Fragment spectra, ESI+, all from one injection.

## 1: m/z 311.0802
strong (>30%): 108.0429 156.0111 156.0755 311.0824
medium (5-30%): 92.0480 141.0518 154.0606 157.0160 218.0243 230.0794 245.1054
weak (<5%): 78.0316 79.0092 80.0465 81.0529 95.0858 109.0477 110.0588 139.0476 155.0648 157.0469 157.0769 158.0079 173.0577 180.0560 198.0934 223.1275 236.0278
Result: Level 2: Sulfadoxine | C12H14N4O4S | [M+H]+ | n1cnc(NS(=O)(=O)c2ccc(N)cc2)c(OC)c1OC Alternative with the same formula: Sulfadimethoxine (COc1cc(NS(=O)(=O)c2ccc(N)cc2)nc(OC)n1). Belongs to Benzenoids > Benzene and substituted derivatives. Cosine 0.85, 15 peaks. Retention 2.9 min.
Peak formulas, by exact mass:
108.0429 C4H4N4+•
154.0606 C6H8N3O2+
156.0111 C6H6NO2S+
156.0755 C6H10N3O2+
230.0794 C11H10N4O2+•
311.0824 precursor

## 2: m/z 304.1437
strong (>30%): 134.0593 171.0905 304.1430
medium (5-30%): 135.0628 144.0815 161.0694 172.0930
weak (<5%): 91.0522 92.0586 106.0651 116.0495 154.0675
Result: Composition C19H18N3O+; not identified further. Retention 3.8 min.
Peak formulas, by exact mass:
134.0593 C8H8NO+
161.0694 C9H9N2O+
171.0905 C11H11N2+
304.1430 precursor

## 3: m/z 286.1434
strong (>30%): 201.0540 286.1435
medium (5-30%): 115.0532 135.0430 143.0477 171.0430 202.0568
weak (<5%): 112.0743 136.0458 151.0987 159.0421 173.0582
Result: Neutral formula C17H19NO3 ([M+H]+); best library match Piperine, SMILES O=C(C=CC=Cc1ccc2c(c1)OCO2)N1CCCCC1. (Alkaloids and derivatives). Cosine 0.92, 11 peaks. Retention 3.8 min.
Peak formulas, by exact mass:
112.0743 C6H10NO+ from *C(=O)N1CCCCC1
115.0532 C9H7+
135.0430 C8H7O2+
143.0477 C10H7O+
171.0430 C11H7O2+
173.0582 C11H9O2+ from *C=CC=Cc1ccc2c(c1)OCO2
201.0540 C12H9O3+ from *C(=O)C=CC=Cc1ccc2c(c1)OCO2
286.1435 precursor

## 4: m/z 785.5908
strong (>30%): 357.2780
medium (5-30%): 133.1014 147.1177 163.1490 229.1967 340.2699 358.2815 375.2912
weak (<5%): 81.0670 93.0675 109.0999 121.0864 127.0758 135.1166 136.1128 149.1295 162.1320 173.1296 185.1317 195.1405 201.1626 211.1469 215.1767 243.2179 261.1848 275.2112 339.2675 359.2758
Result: Composition C48H81O8+; not identified further. Retention 3.8 min.
Peak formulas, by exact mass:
127.0758 C7H11O2+
133.1014 C10H13+
135.1166 C10H15+
201.1626 C15H21+
261.1848 C17H25O2+
357.2780 C24H37O2+

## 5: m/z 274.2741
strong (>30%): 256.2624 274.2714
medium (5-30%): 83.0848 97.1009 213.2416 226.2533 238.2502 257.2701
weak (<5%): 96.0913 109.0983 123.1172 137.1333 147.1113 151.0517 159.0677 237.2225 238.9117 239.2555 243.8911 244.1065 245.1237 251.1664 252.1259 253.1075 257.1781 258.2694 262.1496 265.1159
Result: C16H36NO2+; most likely C16H35NO2 as [M+H]+. No structure assigned. Retention 3.9 min.
Peak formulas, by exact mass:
83.0848 C6H11+
97.1009 C7H13+
256.2624 C16H34NO+ loss of H2O
274.2714 precursor

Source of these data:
Organism or sample type: Homo sapiens
Instrument: maXis
Study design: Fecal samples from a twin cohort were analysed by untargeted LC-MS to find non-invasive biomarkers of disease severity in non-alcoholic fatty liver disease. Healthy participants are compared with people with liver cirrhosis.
Extract: methanol-water (1:1)
Method: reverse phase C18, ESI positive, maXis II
Clinical group: healthy
Material: feces
Data set: twin study
Keywords: fecal, NAFLD, twins
Repository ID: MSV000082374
